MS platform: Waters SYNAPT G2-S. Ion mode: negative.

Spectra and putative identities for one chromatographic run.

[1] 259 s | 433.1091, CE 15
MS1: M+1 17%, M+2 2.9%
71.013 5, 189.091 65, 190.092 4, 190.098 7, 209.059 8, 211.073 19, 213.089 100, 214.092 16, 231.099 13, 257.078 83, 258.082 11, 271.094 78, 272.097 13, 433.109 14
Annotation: Ion C19H22NaO10-, likely [M+Na-2H]- of C19H24O10; structure open. This ion alone may not settle the call. Estimated probability 0.91.
Assigned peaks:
- 71.013 = C3H3O2-
- 209.059 = C12H10NaO2-
- 211.073 = C12H12NaO2-
- 213.089 = C12H14NaO2-
- 231.099 = C12H16NaO3-
- 257.078 = C13H14NaO4-
- 271.094 = C14H16NaO4-
- 433.109 = C19H22NaO10- precursor

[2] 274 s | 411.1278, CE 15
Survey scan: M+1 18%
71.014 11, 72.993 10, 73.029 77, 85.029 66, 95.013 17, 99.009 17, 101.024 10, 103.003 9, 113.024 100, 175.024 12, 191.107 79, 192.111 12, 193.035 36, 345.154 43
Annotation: Ion C19H23O10-, likely [M-H]- of C19H24O10; structure open. Estimated probability 0.98.
Possible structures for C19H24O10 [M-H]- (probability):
- 0.19 CC(Cc1ccc(C(C)C(=O)OC2OC(C(=O)O)C(O)C(O)C2O)cc1)C(=O)O
- 0.81 something else
Assigned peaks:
- 71.014 = C3H3O2-
- 72.993 = C2HO3-
- 73.029 = C3H5O2-
- 85.029 = C4H5O2-
- 95.013 = C5H3O2-
- 99.009 = C4H3O3-
- 101.024 = C4H5O3-
- 103.003 = C3H3O4-
- 113.024 = C5H5O3-
- 175.024 = C6H7O6-
- 191.107 = C12H15O2-
- 193.035 = C6H9O7-

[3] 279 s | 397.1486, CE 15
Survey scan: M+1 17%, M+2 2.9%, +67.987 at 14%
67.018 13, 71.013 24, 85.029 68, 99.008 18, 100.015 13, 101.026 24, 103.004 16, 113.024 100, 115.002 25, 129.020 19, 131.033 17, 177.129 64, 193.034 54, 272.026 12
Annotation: Ion C19H25O9-, likely [M-H]- of C19H26O9; structure open. Estimated probability 0.95.
Possible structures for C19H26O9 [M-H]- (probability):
- 0.06 COc1ccc(CC(OC2OC(C(=O)O)C(O)C(O)C2O)C(=O)C(C)C)cc1
- 0.05 CC(C(=O)OC1OC(C(=O)O)C(O)C(O)C1O)c1ccc(C(O)C(C)C)cc1 (in silico)
- 0.89 something else
Assigned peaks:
- 67.018 = C4H3O-
- 71.013 = C3H3O2-
- 85.029 = C4H5O2-
- 99.008 = C4H3O3-
- 101.026 = C4H5O3-
- 103.004 = C3H3O4-
- 113.024 = C5H5O3-
- 129.020 = C5H5O4-
- 177.129 = C12H17O-
- 193.034 = C6H9O7-

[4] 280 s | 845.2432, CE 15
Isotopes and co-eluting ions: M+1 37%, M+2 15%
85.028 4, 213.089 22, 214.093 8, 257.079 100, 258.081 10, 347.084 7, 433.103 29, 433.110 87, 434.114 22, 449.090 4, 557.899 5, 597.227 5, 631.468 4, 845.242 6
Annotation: Unknown.

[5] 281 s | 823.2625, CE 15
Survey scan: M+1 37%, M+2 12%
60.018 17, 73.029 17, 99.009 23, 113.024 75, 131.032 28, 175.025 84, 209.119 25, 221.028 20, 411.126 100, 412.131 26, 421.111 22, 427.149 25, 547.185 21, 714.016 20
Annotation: Ion C38H47O20-, likely [2M-H]- of C19H24O10; structure open. This ion alone may not settle the call. Estimated probability 0.91.
Assigned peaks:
- 73.029 = C3H5O2-
- 99.009 = C4H3O3-
- 113.024 = C5H5O3-
- 175.025 = C6H7O6-
- 209.119 = C12H17O3-
- 411.126 = C26H19O5-

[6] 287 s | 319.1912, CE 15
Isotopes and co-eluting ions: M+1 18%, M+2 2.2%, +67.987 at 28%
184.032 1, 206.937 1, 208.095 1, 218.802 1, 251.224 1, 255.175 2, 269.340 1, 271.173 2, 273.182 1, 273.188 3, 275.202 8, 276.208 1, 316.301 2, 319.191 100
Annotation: Composition C19H27O4-; not identified further. Estimated probability 0.93.
Assigned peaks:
- 255.175 = C18H23O- (loss of CH2O2 + H2O)
- 271.173 = C18H23O2- (loss of CH4O2)
- 273.188 = C18H25O2- (loss of CH2O2)
- 275.202 = C18H27O2- (loss of CO2)
- 319.191 = C19H27O4- precursor

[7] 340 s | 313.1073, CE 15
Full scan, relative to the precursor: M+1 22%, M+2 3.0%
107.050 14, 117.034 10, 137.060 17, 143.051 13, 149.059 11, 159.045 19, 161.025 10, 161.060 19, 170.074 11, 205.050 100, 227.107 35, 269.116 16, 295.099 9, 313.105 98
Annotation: Ion C18H17O5-, likely [M-H]- of C18H18O5; structure open. Estimated probability 0.98.
Possible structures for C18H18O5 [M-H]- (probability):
- 0.42 5-Hydroxyenterolactone, O=C1OCC(Cc2cccc(O)c2)C1Cc1cc(O)cc(O)c1
- 0.21 3-hydroxy-4,5-bis[(3-hydroxyphenyl)methyl]oxolan-2-one, O=C1OC(Cc2cccc(O)c2)C(Cc2cccc(O)c2)C1O
- 0.37 something else
Assigned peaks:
- 107.050 = C7H7O-
- 117.034 = C8H5O-
- 137.060 = C8H9O2-
- 143.051 = C10H7O-
- 159.045 = C10H7O2-
- 161.025 = C9H5O3-
- 161.060 = C10H9O2-
- 205.050 = C11H9O4-
- 227.107 = C15H15O2- (loss of C3H2O3)
- 295.099 = C18H15O4- (loss of H2O)
- 313.105 = C18H17O5- precursor

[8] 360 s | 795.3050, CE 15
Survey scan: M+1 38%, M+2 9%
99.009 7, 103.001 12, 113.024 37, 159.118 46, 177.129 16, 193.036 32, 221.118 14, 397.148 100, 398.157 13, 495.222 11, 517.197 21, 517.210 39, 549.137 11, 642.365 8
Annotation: Composition C38H51O18-; not identified further. This ion alone may not settle the call. Estimated probability 0.91.
Assigned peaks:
- 99.009 = C4H3O3-
- 113.024 = C5H5O3-
- 159.118 = C12H15-
- 177.129 = C12H17O-
- 193.036 = C6H9O7-
- 221.118 = C13H17O3-
- 495.222 = C25H35O10-
- 517.197 = C23H33O13-

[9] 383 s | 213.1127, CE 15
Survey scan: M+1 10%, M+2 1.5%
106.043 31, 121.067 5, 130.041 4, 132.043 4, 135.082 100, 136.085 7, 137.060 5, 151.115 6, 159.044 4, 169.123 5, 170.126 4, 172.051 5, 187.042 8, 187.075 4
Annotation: Composition C11H17O4-; not identified further. Estimated probability 0.97.
Assigned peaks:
- 121.067 = C8H9O- (loss of C3H8O3)
- 135.082 = C9H11O- (loss of C2H6O3)
- 137.060 = C8H9O2- (loss of C3H8O2)
- 169.123 = C10H17O2- (loss of CO2)

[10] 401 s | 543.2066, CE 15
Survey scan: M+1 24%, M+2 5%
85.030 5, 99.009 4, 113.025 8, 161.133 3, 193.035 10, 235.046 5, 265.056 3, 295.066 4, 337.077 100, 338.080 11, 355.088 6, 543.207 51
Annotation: Ion C25H35O13-, likely [M-H]- of C25H36O13; structure open. Likely class: Organooxygen compounds. Estimated probability 0.98.
Assigned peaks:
- 85.030 = C4H5O2-
- 113.025 = C5H5O3-
- 193.035 = C6H9O7-
- 235.046 = C8H11O8-
- 295.066 = C10H15O10-
- 337.077 = C12H17O11-
- 355.088 = C12H19O12-
- 543.207 = C25H35O13- precursor

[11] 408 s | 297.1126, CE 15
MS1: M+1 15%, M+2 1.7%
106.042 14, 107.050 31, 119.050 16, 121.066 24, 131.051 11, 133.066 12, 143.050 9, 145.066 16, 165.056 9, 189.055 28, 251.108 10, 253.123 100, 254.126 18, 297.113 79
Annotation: Putatively Enterolactone (C18H18O4, [M-H]-): O=C1OCC(Cc2cccc(O)c2)C1Cc1cccc(O)c1 A positional isomer or stereoisomer could give the same spectrum. Class: Furanoid lignans.
Assigned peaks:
- 107.050 = C7H7O-
- 119.050 = C8H7O-
- 121.066 = C8H9O-
- 131.051 = C9H7O-
- 133.066 = C9H9O-
- 143.050 = C10H7O-
- 145.066 = C10H9O-
- 165.056 = C9H9O3-
- 189.055 = C11H9O3-
- 251.108 = C17H15O2- (loss of CH2O2)
- 253.123 = C17H17O2- (loss of CO2)
- 297.113 = C18H17O4- precursor

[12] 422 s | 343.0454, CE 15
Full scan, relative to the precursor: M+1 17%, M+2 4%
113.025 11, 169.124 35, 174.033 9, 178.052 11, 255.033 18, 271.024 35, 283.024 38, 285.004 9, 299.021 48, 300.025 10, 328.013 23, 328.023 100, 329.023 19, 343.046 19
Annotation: Composition C17H11O8-; not identified further. Estimated probability 0.95.
Assigned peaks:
- 113.025 = C5H5O3-
- 343.046 = C17H11O8- precursor
